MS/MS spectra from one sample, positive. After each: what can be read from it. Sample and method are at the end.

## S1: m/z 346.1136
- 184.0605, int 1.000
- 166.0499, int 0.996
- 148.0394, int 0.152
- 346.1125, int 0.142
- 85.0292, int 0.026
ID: Ion formula C14H20NO9+; adduct and structure open. CE 27.5.

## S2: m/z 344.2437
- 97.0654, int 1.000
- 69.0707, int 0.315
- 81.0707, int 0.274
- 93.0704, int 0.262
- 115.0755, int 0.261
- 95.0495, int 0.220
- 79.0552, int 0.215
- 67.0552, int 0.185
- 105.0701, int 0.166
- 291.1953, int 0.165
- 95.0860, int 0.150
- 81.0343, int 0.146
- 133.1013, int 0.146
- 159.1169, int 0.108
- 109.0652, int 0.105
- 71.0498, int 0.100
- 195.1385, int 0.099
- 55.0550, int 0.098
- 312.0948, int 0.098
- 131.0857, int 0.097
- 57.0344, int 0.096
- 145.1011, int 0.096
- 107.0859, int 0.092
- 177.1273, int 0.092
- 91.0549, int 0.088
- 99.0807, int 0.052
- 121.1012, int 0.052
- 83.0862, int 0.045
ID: Fragment formulas: 115.0755 C6H11O2+, 97.0654 C6H9O+, 95.0495 C6H7O+, 93.0704 C7H9+, 81.0707 C6H9+, 69.0707 C5H9+. Ion C18H34NO5+, likely [M+NH4]+ of C18H30O5; structure open. CE 27.5.

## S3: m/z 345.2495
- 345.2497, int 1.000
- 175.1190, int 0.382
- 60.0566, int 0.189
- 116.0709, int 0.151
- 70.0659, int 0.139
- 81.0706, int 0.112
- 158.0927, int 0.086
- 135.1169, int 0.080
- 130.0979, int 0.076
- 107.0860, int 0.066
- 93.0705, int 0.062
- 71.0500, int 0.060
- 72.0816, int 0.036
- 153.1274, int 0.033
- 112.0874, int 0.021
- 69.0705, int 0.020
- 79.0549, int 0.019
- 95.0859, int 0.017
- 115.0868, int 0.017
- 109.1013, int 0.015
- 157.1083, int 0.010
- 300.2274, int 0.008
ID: Main product ions: 175.1190 C6H15N4O2+, 158.0927 C6H12N3O2+, 135.1169 C10H15+, 116.0709 C5H10NO2+, 81.0706 C6H9+, 70.0659 C4H8N+. Ion C16H33N4O4+, likely [M+H]+ of C16H32N4O4; structure open. Class: Carboxylic acids and derivatives. CE 27.5.

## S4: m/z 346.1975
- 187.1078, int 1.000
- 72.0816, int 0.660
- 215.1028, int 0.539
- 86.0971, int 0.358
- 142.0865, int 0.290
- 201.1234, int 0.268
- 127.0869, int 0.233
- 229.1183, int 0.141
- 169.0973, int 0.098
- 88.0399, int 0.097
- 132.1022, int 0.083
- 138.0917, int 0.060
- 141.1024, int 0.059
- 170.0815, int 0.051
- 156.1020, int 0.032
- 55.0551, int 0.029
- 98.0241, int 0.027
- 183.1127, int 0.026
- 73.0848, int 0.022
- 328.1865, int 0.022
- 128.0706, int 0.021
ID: Ion C15H28N3O6+, likely [M+H]+ of C15H27N3O6; structure open. Class: Polypeptides. CE 27.5.
Structure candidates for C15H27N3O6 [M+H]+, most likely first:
  Val-Asp-Ile, CCC(C)C(NC(=O)C(CC(=O)O)NC(=O)C(N)C(C)C)C(=O)O: 0.09
  Val-Asp-Leu, CC(C)CC(NC(=O)C(CC(=O)O)NC(=O)C(N)C(C)C)C(=O)O: 0.07
  other: 0.84

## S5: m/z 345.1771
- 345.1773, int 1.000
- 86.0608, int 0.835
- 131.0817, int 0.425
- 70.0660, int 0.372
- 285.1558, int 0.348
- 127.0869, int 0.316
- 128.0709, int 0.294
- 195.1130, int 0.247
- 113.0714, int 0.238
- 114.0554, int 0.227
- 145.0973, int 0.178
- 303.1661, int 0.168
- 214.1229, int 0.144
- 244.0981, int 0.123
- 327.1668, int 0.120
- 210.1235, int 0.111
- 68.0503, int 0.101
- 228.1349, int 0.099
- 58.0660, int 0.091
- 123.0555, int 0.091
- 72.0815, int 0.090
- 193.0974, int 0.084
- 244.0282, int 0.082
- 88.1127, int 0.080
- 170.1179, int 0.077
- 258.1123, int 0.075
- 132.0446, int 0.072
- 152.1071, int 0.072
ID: Peaks explained: 285.1558 C12H21N4O4+, 131.0817 C5H11N2O2+, 128.0709 C6H10NO2+, 127.0869 C6H11N2O+, 86.0608 C4H8NO+, 70.0660 C4H8N+. C14H24N4O6, seen as [M+H]+; assigned to Rhodotorulic acid, CC(=O)N(O)CCCC1N=C(O)C(CCCN(O)C(C)=O)N=C1O. Class: Carboxylic acids and derivatives. CE 27.5.
Structure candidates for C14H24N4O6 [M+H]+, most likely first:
  Rhodotorulic acid, CC(=O)N(O)CCCC1N=C(O)C(CCCN(O)C(C)=O)N=C1O: 0.91
  other: 0.09

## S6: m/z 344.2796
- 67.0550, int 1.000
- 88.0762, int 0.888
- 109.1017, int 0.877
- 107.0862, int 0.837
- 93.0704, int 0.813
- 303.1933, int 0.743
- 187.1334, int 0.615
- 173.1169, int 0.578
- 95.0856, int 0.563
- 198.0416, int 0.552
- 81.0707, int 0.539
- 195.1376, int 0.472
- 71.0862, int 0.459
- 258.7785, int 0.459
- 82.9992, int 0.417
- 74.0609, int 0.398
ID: Ion formula C19H38NO4+; adduct and structure open. CE 27.5.

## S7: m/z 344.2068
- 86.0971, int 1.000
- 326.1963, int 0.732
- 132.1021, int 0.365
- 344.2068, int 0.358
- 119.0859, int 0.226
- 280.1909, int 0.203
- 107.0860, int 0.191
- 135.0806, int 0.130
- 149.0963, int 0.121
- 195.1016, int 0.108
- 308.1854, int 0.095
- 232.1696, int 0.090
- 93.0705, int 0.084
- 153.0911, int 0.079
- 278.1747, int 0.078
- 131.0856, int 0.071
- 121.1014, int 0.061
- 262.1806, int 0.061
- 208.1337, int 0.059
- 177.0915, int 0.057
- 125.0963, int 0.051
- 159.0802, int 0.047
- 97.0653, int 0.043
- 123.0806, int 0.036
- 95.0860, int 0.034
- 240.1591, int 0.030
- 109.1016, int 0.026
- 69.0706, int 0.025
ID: Ion C17H30NO6+, likely [M+H]+ of C17H29NO6; structure open. Class: Carboxylic acids and derivatives. CE 27.5.

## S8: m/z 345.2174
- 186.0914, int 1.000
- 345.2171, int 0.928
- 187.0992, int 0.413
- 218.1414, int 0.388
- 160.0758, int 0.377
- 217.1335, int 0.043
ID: Ion formula C20H29N2O3+; adduct and structure open. CE 27.5.

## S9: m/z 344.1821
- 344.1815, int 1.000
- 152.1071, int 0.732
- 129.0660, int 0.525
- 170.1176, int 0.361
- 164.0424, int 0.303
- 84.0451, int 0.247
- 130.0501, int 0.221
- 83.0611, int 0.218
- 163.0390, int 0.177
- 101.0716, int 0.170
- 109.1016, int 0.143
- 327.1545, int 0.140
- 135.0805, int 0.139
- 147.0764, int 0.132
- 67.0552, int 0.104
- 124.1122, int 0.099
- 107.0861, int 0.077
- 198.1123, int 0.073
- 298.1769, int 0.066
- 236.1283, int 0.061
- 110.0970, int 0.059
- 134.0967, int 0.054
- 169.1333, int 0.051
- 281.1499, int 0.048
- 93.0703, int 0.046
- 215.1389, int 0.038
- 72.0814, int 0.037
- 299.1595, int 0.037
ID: Ion C15H26N3O6+, likely [M+H]+ of C15H25N3O6; structure open. Class: Carboxylic acids and derivatives. CE 27.5.

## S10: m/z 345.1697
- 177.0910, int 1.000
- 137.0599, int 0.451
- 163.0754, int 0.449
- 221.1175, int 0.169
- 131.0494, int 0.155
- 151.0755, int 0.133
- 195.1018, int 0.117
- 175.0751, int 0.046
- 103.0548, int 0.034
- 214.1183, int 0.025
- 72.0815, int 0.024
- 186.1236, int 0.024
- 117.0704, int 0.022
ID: Ion formula C20H25O5+; adduct and structure open. CE 27.5.

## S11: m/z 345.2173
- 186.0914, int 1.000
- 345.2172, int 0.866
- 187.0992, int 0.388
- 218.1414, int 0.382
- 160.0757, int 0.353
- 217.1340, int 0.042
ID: Ion formula C20H29N2O3+; adduct and structure open. CE 27.5.

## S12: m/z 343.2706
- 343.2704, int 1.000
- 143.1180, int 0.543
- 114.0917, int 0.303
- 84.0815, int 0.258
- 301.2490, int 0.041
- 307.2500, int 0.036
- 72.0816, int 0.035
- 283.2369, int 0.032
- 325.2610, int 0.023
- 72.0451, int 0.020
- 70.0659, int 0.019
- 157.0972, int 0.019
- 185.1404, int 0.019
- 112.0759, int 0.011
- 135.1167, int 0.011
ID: Ion C17H35N4O3+, likely [M+H]+ of C17H34N4O3; structure open. CE 27.5.

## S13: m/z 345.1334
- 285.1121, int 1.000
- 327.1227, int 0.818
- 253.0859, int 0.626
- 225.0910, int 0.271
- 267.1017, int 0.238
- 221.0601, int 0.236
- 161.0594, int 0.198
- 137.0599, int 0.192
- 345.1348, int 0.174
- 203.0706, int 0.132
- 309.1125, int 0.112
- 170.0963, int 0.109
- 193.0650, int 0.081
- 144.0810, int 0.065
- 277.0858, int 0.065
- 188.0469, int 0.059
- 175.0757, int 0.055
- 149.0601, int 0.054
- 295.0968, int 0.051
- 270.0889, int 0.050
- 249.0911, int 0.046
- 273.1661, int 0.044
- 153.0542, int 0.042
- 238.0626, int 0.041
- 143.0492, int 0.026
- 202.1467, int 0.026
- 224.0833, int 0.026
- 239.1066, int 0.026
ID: Main product ions: 327.1227 C19H19O5+, 285.1121 C17H17O4+, 267.1017 C17H15O3+, 253.0859 C16H13O3+, 225.0910 C15H13O2+, 161.0594 C10H9O2+. Ion C19H21O6+, likely [M+H]+ of C19H20O6; structure open. CE 27.5.

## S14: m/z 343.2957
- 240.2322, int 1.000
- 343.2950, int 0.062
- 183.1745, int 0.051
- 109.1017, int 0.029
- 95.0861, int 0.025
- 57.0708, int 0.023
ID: Peaks explained: 240.2322 C15H30NO+, 183.1745 C12H23O+, 109.1017 C8H13+, 95.0861 C7H11+. [M+H]+, C19H38N2O3, CCCCCCCCCCCC(=O)NCCC[N+](C)(C)CC(=O)[O-], Lauramidopropyl betaine [level 2] Branching and double-bond position are not determined by this spectrum. Compound class: Carboxylic acids and derivatives. CE 27.5.

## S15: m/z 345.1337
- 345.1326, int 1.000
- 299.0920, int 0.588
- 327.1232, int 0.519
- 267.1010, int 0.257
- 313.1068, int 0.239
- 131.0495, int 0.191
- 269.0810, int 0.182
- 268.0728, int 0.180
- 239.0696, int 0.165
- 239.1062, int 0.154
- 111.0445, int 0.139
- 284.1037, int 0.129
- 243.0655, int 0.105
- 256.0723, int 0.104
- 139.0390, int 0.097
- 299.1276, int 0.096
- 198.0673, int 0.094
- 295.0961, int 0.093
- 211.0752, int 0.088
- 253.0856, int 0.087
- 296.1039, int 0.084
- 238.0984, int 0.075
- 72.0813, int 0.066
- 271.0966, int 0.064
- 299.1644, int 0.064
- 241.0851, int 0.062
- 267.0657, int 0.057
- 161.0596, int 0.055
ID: Peaks explained: 327.1232 C19H19O5+, 313.1068 C18H17O5+, 299.0920 C17H15O5+, 269.0810 C16H13O4+, 239.1062 C16H15O2+, 131.0495 C9H7O+. Ion C19H21O6+, likely [M+H]+ of C19H20O6; structure open. Class: 2-arylbenzofuran flavonoids. CE 27.5.

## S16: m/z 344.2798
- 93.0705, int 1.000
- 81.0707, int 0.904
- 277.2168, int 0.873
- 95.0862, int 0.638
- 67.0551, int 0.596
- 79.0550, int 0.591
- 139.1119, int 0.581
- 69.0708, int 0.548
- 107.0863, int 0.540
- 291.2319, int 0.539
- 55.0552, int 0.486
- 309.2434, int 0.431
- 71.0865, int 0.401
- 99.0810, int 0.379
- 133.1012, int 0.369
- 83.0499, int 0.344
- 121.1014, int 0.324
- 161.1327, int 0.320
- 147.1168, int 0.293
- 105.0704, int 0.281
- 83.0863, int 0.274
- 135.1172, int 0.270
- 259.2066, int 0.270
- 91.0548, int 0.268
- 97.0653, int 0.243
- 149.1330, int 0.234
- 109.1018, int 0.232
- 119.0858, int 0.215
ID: Ion C19H38NO4+, likely [M+NH4]+ of C19H34O4; structure open. Class: Fatty Acyls. CE 27.5.

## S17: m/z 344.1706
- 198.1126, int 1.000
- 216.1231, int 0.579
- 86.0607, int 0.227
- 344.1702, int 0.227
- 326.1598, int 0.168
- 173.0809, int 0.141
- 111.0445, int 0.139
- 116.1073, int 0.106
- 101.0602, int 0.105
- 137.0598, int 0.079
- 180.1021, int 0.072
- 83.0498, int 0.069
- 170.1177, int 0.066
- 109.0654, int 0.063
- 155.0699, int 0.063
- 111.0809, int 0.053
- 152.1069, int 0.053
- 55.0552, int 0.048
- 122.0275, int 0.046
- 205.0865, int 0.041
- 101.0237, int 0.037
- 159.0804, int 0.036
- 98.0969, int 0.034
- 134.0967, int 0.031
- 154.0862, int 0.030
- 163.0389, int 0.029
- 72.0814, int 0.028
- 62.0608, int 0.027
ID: Ion formula C16H26NO7+; adduct and structure open. CE 27.5.

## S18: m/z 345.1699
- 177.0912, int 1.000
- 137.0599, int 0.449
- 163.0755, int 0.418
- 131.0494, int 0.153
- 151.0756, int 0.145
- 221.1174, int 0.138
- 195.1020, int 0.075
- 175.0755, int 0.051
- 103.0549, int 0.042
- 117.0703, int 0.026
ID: Ion C20H25O5+, likely [M+H]+ of C20H24O5; structure open. CE 27.5.

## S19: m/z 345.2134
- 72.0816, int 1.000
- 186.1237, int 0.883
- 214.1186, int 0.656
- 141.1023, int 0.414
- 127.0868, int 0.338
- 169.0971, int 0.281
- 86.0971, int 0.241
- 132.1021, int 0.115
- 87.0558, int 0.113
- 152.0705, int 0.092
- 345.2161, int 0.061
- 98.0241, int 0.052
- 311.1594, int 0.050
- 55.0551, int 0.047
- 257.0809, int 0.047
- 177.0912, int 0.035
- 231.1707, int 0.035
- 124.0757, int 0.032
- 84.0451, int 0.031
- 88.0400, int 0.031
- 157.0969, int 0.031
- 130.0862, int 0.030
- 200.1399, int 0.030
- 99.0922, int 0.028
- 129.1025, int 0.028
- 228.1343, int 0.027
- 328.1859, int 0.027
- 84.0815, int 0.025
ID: Fragment formulas: 214.1186 C9H16N3O3+, 186.1237 C8H16N3O2+, 169.0971 C8H13N2O2+, 141.1023 C7H13N2O+, 127.0868 C6H11N2O+, 72.0816 C4H10N+. Ion C15H29N4O5+, likely [M+H]+ of C15H28N4O5; structure open. CE 27.5.
Structure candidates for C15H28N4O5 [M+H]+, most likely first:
  Asn-Val-Ile, CCC(C)C(NC(=O)C(NC(=O)C(N)CC(N)=O)C(C)C)C(=O)O: 0.11
  Asn-Val-Leu, CC(C)CC(NC(=O)C(NC(=O)C(N)CC(N)=O)C(C)C)C(=O)O: 0.05
  other: 0.84

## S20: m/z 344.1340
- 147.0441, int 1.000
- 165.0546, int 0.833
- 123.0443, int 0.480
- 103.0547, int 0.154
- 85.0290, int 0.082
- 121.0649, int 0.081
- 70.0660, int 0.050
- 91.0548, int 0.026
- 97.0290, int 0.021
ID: Ion C15H22NO8+, likely [M+NH4]+ of C15H18O8; structure open. Class: Organooxygen compounds. CE 27.5.
Structure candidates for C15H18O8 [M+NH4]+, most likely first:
  O=C(O)C=Cc1ccc(OC2OC(CO)C(O)C(O)C2O)cc1: 0.30
  Coumaroyl Hexoside, O=C(C=Cc1ccc(O)cc1)OC1OC(CO)C(O)C(O)C1O: 0.08
  O=C(O)C=Cc1ccccc1OC1OC(CO)C(O)C(O)C1O: 0.05
  other: 0.57

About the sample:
Organism listed for the study: Selaginella moellendorffii
Acquired on: Q Exactive
Project: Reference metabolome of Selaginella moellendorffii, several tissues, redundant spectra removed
